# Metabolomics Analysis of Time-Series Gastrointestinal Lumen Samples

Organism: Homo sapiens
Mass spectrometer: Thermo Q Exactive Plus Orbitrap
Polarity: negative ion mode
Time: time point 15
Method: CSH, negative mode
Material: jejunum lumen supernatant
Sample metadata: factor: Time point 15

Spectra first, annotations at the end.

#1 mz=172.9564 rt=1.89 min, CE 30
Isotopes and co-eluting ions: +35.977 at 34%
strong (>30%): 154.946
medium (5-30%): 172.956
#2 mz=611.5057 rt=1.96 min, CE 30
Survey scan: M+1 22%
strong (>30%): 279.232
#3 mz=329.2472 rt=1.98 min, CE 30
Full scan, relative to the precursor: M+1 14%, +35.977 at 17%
strong (>30%): 329.247 [C22H33O2- precursor]
medium (5-30%): 285.258 [C21H33- (CO2 lost)]
weak (<5%): 99.889 141.016 152.148 246.981 247.140 250.241
#4 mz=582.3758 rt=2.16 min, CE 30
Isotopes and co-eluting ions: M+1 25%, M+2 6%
strong (>30%): 283.263 [C18H35O2-] 508.339 [C25H51NO7P- (C3H6O2 lost)]
medium (5-30%): 224.068 [C7H15NO5P-]
weak (<5%): 78.958 [O3P-]
#5 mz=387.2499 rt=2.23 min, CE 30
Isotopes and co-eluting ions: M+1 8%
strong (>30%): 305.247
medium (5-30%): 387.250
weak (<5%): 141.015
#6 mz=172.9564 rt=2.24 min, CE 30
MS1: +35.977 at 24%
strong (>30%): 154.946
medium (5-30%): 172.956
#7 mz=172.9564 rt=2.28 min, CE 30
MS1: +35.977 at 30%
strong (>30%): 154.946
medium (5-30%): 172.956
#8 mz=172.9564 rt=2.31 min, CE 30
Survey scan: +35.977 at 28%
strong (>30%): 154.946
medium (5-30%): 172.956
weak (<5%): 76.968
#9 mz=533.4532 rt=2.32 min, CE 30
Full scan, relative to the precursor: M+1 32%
strong (>30%): 255.232 [C16H31O2-] 533.453 [C32H62NaO4- precursor]
#10 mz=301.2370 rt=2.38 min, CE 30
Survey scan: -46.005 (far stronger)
strong (>30%): 255.232 [C16H31O2- (CH2O2 lost)]
medium (5-30%): 197.776 232.924
weak (<5%): 117.858 120.859 230.020
#11 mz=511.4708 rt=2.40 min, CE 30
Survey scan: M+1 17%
strong (>30%): 255.232 [C16H31O2-]
medium (5-30%): 100.950 200.004 232.923 254.907
#12 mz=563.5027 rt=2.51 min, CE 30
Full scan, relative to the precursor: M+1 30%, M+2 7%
strong (>30%): 281.248 [C18H33O2-]
#13 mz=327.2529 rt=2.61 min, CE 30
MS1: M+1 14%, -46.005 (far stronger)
strong (>30%): 281.247 [C18H33O2- (CH2O2 lost)]
#14 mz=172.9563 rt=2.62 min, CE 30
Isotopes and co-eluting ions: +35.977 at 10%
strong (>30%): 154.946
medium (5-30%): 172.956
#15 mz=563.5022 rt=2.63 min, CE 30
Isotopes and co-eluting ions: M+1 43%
strong (>30%): 281.248 [C18H33O2-]
weak (<5%): 84.116 135.019 137.056 219.866 281.213 304.225 413.456
#16 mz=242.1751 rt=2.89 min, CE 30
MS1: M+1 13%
strong (>30%): 225.148 [C13H21O3- (NH3 lost)] 242.175 [C13H24NO3- precursor]
medium (5-30%): 181.158 [C12H21O- (CH3NO2 lost)]
weak (<5%): 112.073 203.799 224.165 [C13H22NO2- (H2O lost)]
#17 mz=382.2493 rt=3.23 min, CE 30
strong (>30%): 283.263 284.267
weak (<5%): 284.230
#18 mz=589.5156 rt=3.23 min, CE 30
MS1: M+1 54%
strong (>30%): 283.263 [C18H35O2-] 589.516 [C36H70NaO4- precursor]
#19 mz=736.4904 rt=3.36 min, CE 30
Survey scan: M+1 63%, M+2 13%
strong (>30%): 277.216 [C18H29O2-] 279.232 [C18H31O2-] 736.490 [C41H71NO8P- precursor]
medium (5-30%): 152.994 [C3H6O5P-]
weak (<5%): 78.957 111.119 323.229 338.276
#20 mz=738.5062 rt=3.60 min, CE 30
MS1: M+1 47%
strong (>30%): 279.232 [C18H31O2-]
medium (5-30%): 152.994 [C3H6O5P-] 738.506 [C41H73NO8P- precursor]
weak (<5%): 78.957 458.265
#21 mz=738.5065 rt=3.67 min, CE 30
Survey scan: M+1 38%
strong (>30%): 279.232 [C18H31O2-] 738.506 [C41H73NO8P- precursor]
medium (5-30%): 78.958 [O3P-] 152.994 [C3H6O5P-] 277.217 [C18H29O2-] 281.247 [C18H33O2-] 304.218
weak (<5%): 202.154 276.013 468.097 516.979
#22 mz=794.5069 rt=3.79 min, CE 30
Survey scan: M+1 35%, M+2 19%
strong (>30%): 794.507 [C40H76NO12S- precursor]
medium (5-30%): 96.959 [HO4S-]
weak (<5%): 201.219 241.001 [C6H9O8S-] 540.284 [C24H46NO10S-] 568.276 [C25H46NO11S-]
#23 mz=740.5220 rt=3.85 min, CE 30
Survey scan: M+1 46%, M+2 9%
strong (>30%): 279.232 [C18H31O2-] 281.248 [C18H33O2-] 740.522 [C41H75NO8P- precursor]
medium (5-30%): 78.957 152.994 [C3H6O5P-]
#24 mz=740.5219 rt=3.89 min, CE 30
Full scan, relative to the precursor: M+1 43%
strong (>30%): 279.232 [C18H31O2-] 281.247 [C18H33O2-] 740.522 [C41H75NO8P- precursor]
medium (5-30%): 78.957 152.994 [C3H6O5P-]
weak (<5%): 458.268 460.281 [C23H43NO6P-]
#25 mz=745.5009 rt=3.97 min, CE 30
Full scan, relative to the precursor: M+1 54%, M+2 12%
strong (>30%): 255.232 [C16H31O2-] 279.232 [C18H31O2-] 745.500 [C40H74O10P- precursor]
weak (<5%): 87.935 152.995 [C3H6O5P-] 240.051 259.093 328.006 332.309 346.932 735.595

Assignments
1 (172.9564): Composition C7H3Cl2O-; not identified further. May be an in-source fragment.
2 (611.5057): No annotation.
3 (329.2472): Composition C22H33O2-; not identified further.
4 (582.3758): C26H54NO7P, seen as [M+CH3COO]-: LPC 18:0. Branching and the place of the chain on the backbone are not determined. Class: lysophosphatidylcholine.
5 (387.2499): Unknown.
6 (172.9564): Composition C7H3Cl2O-; not identified further. May be an in-source fragment.
7 (172.9564): Composition C7H3Cl2O-; not identified further. May be an in-source fragment.
8 (172.9564): Composition C7H3Cl2O-; not identified further. May be an in-source fragment.
9 (533.4532): Composition C32H62NaO4-; not identified further. Another ion of the same compound would help confirm this.
10 (301.2370): Composition C17H33O4-; not identified further. Likely class: Fatty Acyls.
11 (511.4708): Composition C32H63O4-; not identified further.
12 (563.5027): Composition C36H67O4-; not identified further.
13 (327.2529): Composition C19H35O4-; not identified further.
14 (172.9563): Composition C7H3Cl2O-; not identified further. May be an in-source fragment.
15 (563.5022): Composition C36H67O4-; not identified further.
16 (242.1751): C13H24NO3-; most likely C13H25NO3 as [M-H]-. No structure assigned. Likely class: Fatty Acyls.
Ranked candidates for C13H25NO3 [M-H]-: 13-amino-13-oxotridecanoic acid, NC(=O)CCCCCCCCCCCC(=O)O (in silico) 0.17; not listed 0.83
17 (382.2493): Unassigned.
18 (589.5156): Composition C36H70NaO4-; not identified further. Another ion of the same compound would help confirm this.
19 (736.4904): C41H71NO8P-; most likely C41H72NO8P as [M-H]-. No structure assigned. Likely class: Glycerophospholipids.
20 (738.5062): Composition C41H73NO8P-; not identified further. Likely class: Glycerophospholipids.
21 (738.5065): Composition C41H73NO8P-; not identified further. Likely class: Glycerophospholipids.
22 (794.5069): C40H76NO12S-; most likely C40H77NO12S as [M-H]-. No structure assigned. Likely class: Sphingolipids.
23 (740.5220): C41H75NO8P-; most likely C41H76NO8P as [M-H]-. No structure assigned. Likely class: Glycerophospholipids.
24 (740.5219): C41H75NO8P-; most likely C41H76NO8P as [M-H]-. No structure assigned. Likely class: Glycerophospholipids.
25 (745.5009): Lipid: PG 16:0_18:2 (C40H75O10P, [M-H]-). Chain lengths come from the fragments; sn-positions and double-bond positions are open.
